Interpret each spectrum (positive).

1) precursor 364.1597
57.034 ... 4 C3H5O+
70.066 ... 4 C4H8N+
73.029 ... 12 C3H5O2+
88.040 ... 3
97.029 ... 3
114.055 ... 3
115.039 ... 3
128.071 ... 4 C6H10NO2+
174.077 ... 3
202.072 ... 3
202.108 ... 5 C9H16NO4+
203.053 ... 4
204.100 ... 3
214.108 ... 30 C10H16NO4+
232.119 ... 80 C10H18NO5+
238.072 ... 9
274.129 ... 3
300.110 ... 3 C13H18NO7+
310.092 ... 3
318.121 ... 3
328.103 ... 6
328.140 ... 8 C15H22NO7+
346.115 ... 8
346.152 ... 68 C15H24NO8+
347.096 ... 5
364.164 ... 100 precursor
Which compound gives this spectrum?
C15H26NO9+; most likely C15H25NO9 as [M+H]+. No structure assigned. Observed at 96 s.

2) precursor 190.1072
60.082 ... 38 C3H10N+
74.061 ... 2 C3H8NO+
85.029 ... 11 C4H5O2+
131.034 ... 12 C5H7O4+
144.066 ... 3 C6H10NO3+
144.102 ... 3 C7H14NO2+
172.098 ... 2 C8H14NO3+
190.108 ... 100 precursor
What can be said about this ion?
Ion formula C8H16NO4+; adduct and structure open. Observed at 97 s.

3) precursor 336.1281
70.066 ... 12 C4H8N+
73.029 ... 12 C3H5O2+
116.071 ... 61 C5H10NO2+
126.056 ... 10 C6H8NO2+
128.071 ... 10 C6H10NO2+
138.055 ... 10 C7H8NO2+
139.039 ... 10 C7H7O3+
150.055 ... 11 C8H8NO2+
156.066 ... 10 C7H10NO3+
162.077 ... 14 C6H12NO4+
168.066 ... 46 C8H10NO3+
180.066 ... 17 C9H10NO3+
186.076 ... 26 C8H12NO4+
198.076 ... 12 C9H12NO4+
204.086 ... 58
216.087 ... 20 C9H14NO5+
222.077 ... 17 C11H12NO4+
240.087 ... 28 C11H14NO5+
253.119 ... 24
256.941 ... 15
258.098 ... 25 C11H16NO6+
272.117 ... 12
282.098 ... 16 C13H16NO6+
290.124 ... 10 C12H20NO7+
300.109 ... 60 C13H18NO7+
318.119 ... 91 C13H20NO8+
318.897 ... 14
336.132 ... 100 precursor
What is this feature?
Ion formula C13H22NO9+; adduct and structure open. Observed at 97 s.

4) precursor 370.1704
70.066 ... 13 C4H8N+
116.071 ... 100 C5H10NO2+
162.077 ... 3
202.071 ... 7 C8H12NO5+
208.082 ... 5 C7H14NO6+
212.056 ... 4
220.082 ... 13 C8H14NO6+
238.094 ... 4 C8H16NO7+
244.082 ... 5
286.092 ... 6 C12H16NO7+
334.112 ... 5
352.119 ... 6
What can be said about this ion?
Ion formula C14H28NO10+; adduct and structure open. Observed at 97 s.

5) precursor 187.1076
95.061 ... 3 C5H7N2+
98.061 ... 1 C5H8NO+
109.077 ... 14 C6H9N2+
123.092 ... 3 C7H11N2+
125.071 ... 1 C6H9N2O+
128.071 ... 1 C6H10NO2+
139.059 ... 1
139.087 ... 4 C7H11N2O+
141.065 ... 1
141.102 ... 1 C7H13N2O+
142.087 ... 3 C7H12NO2+
151.087 ... 11 C8H11N2O+
169.098 ... 17 C8H13N2O2+
170.082 ... 9 C8H12NO3+
187.108 ... 100 precursor
Best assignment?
C8H15N2O3+; most likely C8H14N2O3 as [M+H]+. No structure assigned. Class: Azoles. Observed at 97 s.

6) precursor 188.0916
112.076 ... 2 C6H10NO+
124.076 ... 2
142.087 ... 18 C7H12NO2+
170.081 ... 58 C8H12NO3+
188.092 ... 100 precursor
Best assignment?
Ion formula C8H14NO4+; adduct and structure open. Observed at 97 s.

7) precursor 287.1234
81.034 ... 5 C5H5O+
99.045 ... 6 C5H7O2+
103.040 ... 4
108.045 ... 6 C6H6NO+
114.056 ... 5 C5H8NO2+
122.060 ... 7 C7H8NO+
126.055 ... 18 C6H8NO2+
128.071 ... 4 C6H10NO2+
142.087 ... 4
144.066 ... 8 C6H10NO3+
149.027 ... 4
154.087 ... 6 C8H12NO2+
156.066 ... 8 C7H10NO3+
168.066 ... 9 C8H10NO3+
169.098 ... 4
170.082 ... 6 C8H12NO3+
172.072 ... 4
186.076 ... 100 C8H12NO4+
197.092 ... 19 C9H13N2O3+
198.077 ... 4
239.103 ... 13 C11H15N2O4+
240.086 ... 6
241.119 ... 5 C11H17N2O4+
242.103 ... 10 C11H16NO5+
260.113 ... 15 C11H18NO6+
269.115 ... 5 C12H17N2O5+
270.098 ... 26 C12H16NO6+
287.125 ... 77 precursor
What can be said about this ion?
Ion formula C12H19N2O6+; adduct and structure open. Class: Carboxylic acids and derivatives. Observed at 97 s.

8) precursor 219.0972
84.045 ... 5 C4H6NO+
88.076 ... 4
90.056 ... 3
102.056 ... 9 C4H8NO2+
112.076 ... 6 C6H10NO+
130.050 ... 17 C5H8NO3+
148.061 ... 100 C5H10NO4+
155.082 ... 3
173.093 ... 5 C7H13N2O3+
184.061 ... 5 C8H10NO4+
184.097 ... 4
201.087 ... 5 C8H13N2O4+
202.108 ... 37
219.100 ... 7 precursor
Which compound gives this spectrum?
C8H15N2O5+; most likely C8H14N2O5 as [M+H]+. No structure assigned. Observed at 98 s.
Candidates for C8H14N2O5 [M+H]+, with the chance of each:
Alanine glutamate, CC(N)C(=O)NC(CCC(=O)O)C(=O)O (11%)
other (89%)

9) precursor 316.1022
69.034 ... 13 C4H5O+
70.066 ... 11 C4H8N+
73.029 ... 10 C3H5O2+
81.034 ... 9 C5H5O+
84.081 ... 8 C5H10N+
85.029 ... 10 C4H5O2+
91.040 ... 10 C3H7O3+
97.029 ... 18 C5H5O2+
103.040 ... 19 C4H7O3+
113.024 ... 9 C5H5O3+
116.072 ... 7 C5H10NO2+
119.034 ... 14 C4H7O4+
122.060 ... 6 C7H8NO+
126.055 ... 6 C6H8NO2+
127.040 ... 7 C6H7O3+
128.071 ... 8 C6H10NO2+
137.045 ... 10 C4H9O5+
138.056 ... 9 C7H8NO2+
149.045 ... 54 C5H9O5+
154.050 ... 17 C7H8NO3+
155.045 ... 6
252.083 ... 9
270.098 ... 15 C12H16NO6+
288.115 ... 7
298.094 ... 33 C13H16NO7+
298.131 ... 17
299.089 ... 10
316.104 ... 100 precursor
Identity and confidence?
C13H18NO8+; most likely C13H17NO8 as [M+H]+. No structure assigned. Observed at 98 s.
Candidates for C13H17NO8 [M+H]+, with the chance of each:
O=C(O)c1cccc(O)c1NCC(=O)C(O)C(O)C(O)CO (in silico) (4%)
O=C1NC2C=CC(OC3OC(CO)C(O)C(O)C3O)=CC2O1 (3%)
O=C(O)c1cc(NC2OC(CO)C(O)C(O)C2O)ccc1O (3%)
other (90%)

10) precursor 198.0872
95.061 ... 4 C5H7N2+
110.072 ... 100 C5H8N3+ histidine immonium
112.051 ... 10
152.082 ... 83 C7H10N3O+
156.077 ... 78 C6H10N3O2+
180.078 ... 18 C8H10N3O2+
198.089 ... 57 precursor
Best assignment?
[M+H]+ of N-Acetylhistidine (C8H11N3O3); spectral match. CC(=O)NC(Cc1cnc[nH]1)C(=O)O. (Carboxylic acids and derivatives). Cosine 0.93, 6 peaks. Observed at 99 s.

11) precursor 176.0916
73.029 ... 4
87.045 ... 27 C4H7O2+
90.056 ... 9 C3H8NO2+
98.061 ... 25 C5H8NO+
116.071 ... 41 C5H10NO2+
117.055 ... 100 C5H9O3+
130.087 ... 11 C6H12NO2+
140.071 ... 19 C7H10NO2+
158.082 ... 11 C7H12NO3+
176.092 ... 83 precursor
Which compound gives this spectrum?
Ion formula C7H14NO4+; adduct and structure open. Class: Carboxylic acids and derivatives. Observed at 99 s.

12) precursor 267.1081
110.072 ... 33 C5H8N3+
156.077 ... 16 C6H10N3O2+
166.062 ... 13 C7H8N3O2+
176.082 ... 18 C9H10N3O+
194.093 ... 4 C9H12N3O2+
204.077 ... 10 C10H10N3O2+
221.104 ... 100 C10H13N4O2+
231.108 ... 6
239.114 ... 9 C10H15N4O3+
249.096 ... 53
250.080 ... 5
267.109 ... 91 precursor
Annotation?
Ion formula C11H15N4O4+; adduct and structure open. Class: Carboxylic acids and derivatives. Observed at 99 s.
Candidates, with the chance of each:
O=C1CCC(C(=O)NC(Cc2cnc[nH]2)C(=O)O)N1 as [M+H]+ (6%)
Glutamylhistidine, NC(CCC(=O)O)C(=O)NC(Cc1c[nH]cn1)C(=O)O as [M+H-H2O]+ (6%)
other (88%)

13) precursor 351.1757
84.081 ... 38 C5H10N+
97.029 ... 12 C5H5O2+
110.061 ... 54 C6H8NO+
128.071 ... 79 C6H10NO2+
130.087 ... 22 C6H12NO2+
144.066 ... 8 C6H10NO3+
147.113 ... 7 C6H15N2O2+
154.050 ... 24 C7H8NO3+
170.081 ... 10 C8H12NO3+
172.061 ... 7 C7H10NO4+
189.124 ... 9 C8H17N2O3+
190.071 ... 25 C7H12NO5+
192.066 ... 8 C10H10NO3+
219.048 ... 15
225.124 ... 8 C11H17N2O3+
240.087 ... 24 C11H14NO5+
252.087 ... 24 C12H14NO5+
267.134 ... 100 C13H19N2O4+
270.098 ... 9 C12H16NO6+
279.134 ... 10 C14H19N2O4+
286.092 ... 8
288.109 ... 49 C12H18NO7+
297.145 ... 23 C14H21N2O5+
298.093 ... 20
315.157 ... 18 C14H23N2O6+
333.170 ... 12
334.112 ... 23
351.176 ... 8 precursor
What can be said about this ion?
Tentative composition C14H27N2O8+. Observed at 99 s.

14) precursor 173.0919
70.066 ... 100 C4H8N+
128.071 ... 31 C6H10NO2+
173.092 ... 48 precursor
Best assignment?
Ion formula C7H13N2O3+; adduct and structure open. Class: Carboxylic acids and derivatives. Observed at 100 s.

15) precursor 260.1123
70.066 ... 9 C4H8N+
97.029 ... 4
116.071 ... 22 C5H10NO2+
128.071 ... 42 C6H10NO2+
196.097 ... 5 C10H14NO3+
214.108 ... 21 C10H16NO4+
232.119 ... 27 C10H18NO5+
242.103 ... 98 C11H16NO5+
243.106 ... 3
260.113 ... 100 precursor
What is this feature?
Ion formula C11H18NO6+; adduct and structure open. Class: Carboxylic acids and derivatives. Observed at 100 s.

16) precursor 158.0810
84.081 ... 22 C5H10N+
86.061 ... 4 C4H8NO+
112.076 ... 91 C6H10NO+
130.087 ... 9 C6H12NO2+
140.035 ... 4
158.081 ... 100 precursor
What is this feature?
Ion formula C7H12NO3+; adduct and structure open. Observed at 101 s.

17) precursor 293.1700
70.066 ... 22 C4H8N+
84.081 ... 4
86.061 ... 5 C4H8NO+
96.045 ... 4
97.029 ... 3
112.076 ... 49 C6H10NO+
114.092 ... 15 C6H12NO+
122.061 ... 10 C7H8NO+
125.000 ... 6
131.118 ... 10 C6H15N2O+
132.066 ... 11 C5H10NO3+
140.071 ... 46 C7H10NO2+
143.118 ... 3
168.066 ... 4
209.129 ... 100 C11H17N2O2+
210.132 ... 5
220.038 ... 3
221.129 ... 9 C12H17N2O2+
239.139 ... 11 C12H19N2O3+
247.096 ... 4
257.150 ... 11 C12H21N2O4+
258.098 ... 4
275.131 ... 8
275.161 ... 14 C12H23N2O5+
276.108 ... 8
276.144 ... 3
293.173 ... 3 precursor
Identity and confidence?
C12H25N2O6+; most likely C12H24N2O6 as [M+H]+. No structure assigned. Observed at 101 s.

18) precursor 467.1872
85.029 ... 10 C4H5O2+
97.029 ... 4
127.039 ... 4
145.050 ... 3
209.093 ... 3
227.103 ... 13 C10H15N2O4+
233.092 ... 3
251.103 ... 4 C12H15N2O4+
269.114 ... 7 C12H17N2O5+
287.126 ... 17 C12H19N2O6+
305.136 ... 100 C12H21N2O7+
383.147 ... 6 C17H23N2O8+
431.171 ... 3
449.181 ... 4
Annotation?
Ion formula C18H31N2O12+; adduct and structure open. Observed at 101 s.

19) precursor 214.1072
70.066 ... 2 C4H8N+
84.082 ... 1 C5H10N+
96.081 ... 1 C6H10N+
98.061 ... 1 C5H8NO+
108.081 ... 1 C7H10N+
109.029 ... 1 C6H5O2+
110.060 ... 1 C6H8NO+
111.045 ... 1 C6H7O2+
112.076 ... 3 C6H10NO+
122.097 ... 1 C8H12N+
124.076 ... 1 C7H10NO+
138.092 ... 1 C8H12NO+
139.100 ... 1
140.071 ... 1 C7H10NO2+
140.108 ... 1 C8H14NO+
142.087 ... 2 C7H12NO2+
150.092 ... 1 C9H12NO+
152.071 ... 1 C8H10NO2+
154.087 ... 2 C8H12NO2+
166.087 ... 1 C9H12NO2+
168.066 ... 11 C8H10NO3+
168.101 ... 2
178.087 ... 1 C10H12NO2+
186.076 ... 1
186.113 ... 1 C9H16NO3+
196.061 ... 1
196.097 ... 5 C10H14NO3+
214.108 ... 100 precursor
What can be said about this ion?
Ion formula C10H16NO4+; adduct and structure open. May be an in-source fragment. Observed at 101 s.

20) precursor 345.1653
70.066 ... 5 C4H8N+
81.034 ... 3 C5H5O+
84.082 ... 3 C5H10N+
97.029 ... 3 C5H5O2+
122.061 ... 19 C7H8NO+
126.056 ... 4 C6H8NO2+
128.071 ... 3 C6H10NO2+
129.102 ... 2 C6H13N2O+
130.050 ... 2 C5H8NO3+
150.055 ... 4 C8H8NO2+
152.071 ... 5 C8H10NO2+
154.087 ... 9 C8H12NO2+
168.066 ... 3 C8H10NO3+
170.081 ... 8 C8H12NO3+
184.061 ... 19 C8H10NO4+
203.079 ... 5
213.124 ... 4 C10H17N2O3+
226.072 ... 6 C10H12NO5+
251.103 ... 6 C12H15N2O4+
255.134 ... 4
279.099 ... 5 C13H15N2O5+
281.114 ... 3 C13H17N2O5+
297.109 ... 29 C13H17N2O6+
309.109 ... 4
327.120 ... 9
328.103 ... 8
328.141 ... 5 C15H22NO7+
345.166 ... 100 precursor
Which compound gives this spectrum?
Tentative composition C15H25N2O7+. Observed at 101 s.

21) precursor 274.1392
70.066 ... 23 C4H8N+
97.029 ... 4
112.040 ... 20 C5H6NO2+
112.051 ... 3
130.050 ... 3
184.061 ... 10 C8H10NO4+
196.062 ... 3
210.076 ... 3
227.103 ... 4 C10H15N2O4+
238.071 ... 4
239.103 ... 4 C11H15N2O4+
256.087 ... 9
256.130 ... 100 C11H18N3O4+
257.109 ... 5
274.137 ... 54
Annotation?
Ion formula C11H20N3O5+; adduct and structure open. Observed at 104 s.

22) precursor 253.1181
69.034 ... 3 C4H5O+
70.066 ... 17 C4H8N+
72.082 ... 8 C4H10N+
81.034 ... 7 C5H5O+
84.081 ... 6 C5H10N+
85.029 ... 4 C4H5O2+
96.045 ... 4 C5H6NO+
97.029 ... 6 C5H5O2+
109.029 ... 3 C6H5O2+
112.076 ... 9 C6H10NO+
114.092 ... 14 C6H12NO+
116.071 ... 13 C5H10NO2+
121.029 ... 3 C7H5O2+
124.040 ... 3 C6H6NO2+
138.055 ... 8 C7H8NO2+
150.092 ... 8 C9H12NO+
163.123 ... 23 C10H15N2+
189.104 ... 4 C11H13N2O+
193.098 ... 3 C10H13N2O2+
193.134 ... 3
194.080 ... 3
207.089 ... 3
207.113 ... 5 C11H15N2O2+
209.128 ... 5 C11H17N2O2+
235.108 ... 13 C12H15N2O3+
235.139 ... 3
236.090 ... 3
253.120 ... 100 precursor
Annotation?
Ion formula C12H17N2O4+; adduct and structure open. Observed at 105 s.

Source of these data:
Source given for the study: cereal vinegar sediment (food)
Acquired on: Q Exactive HF-X
Sample: method: positive mode, HSS T3, Q Exactive HF-X; material: cereal vinegar sediment; extract: 80% methanol
Study: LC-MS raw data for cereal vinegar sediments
Keywords: cereal vinegar sediment, LC-MS
Accession: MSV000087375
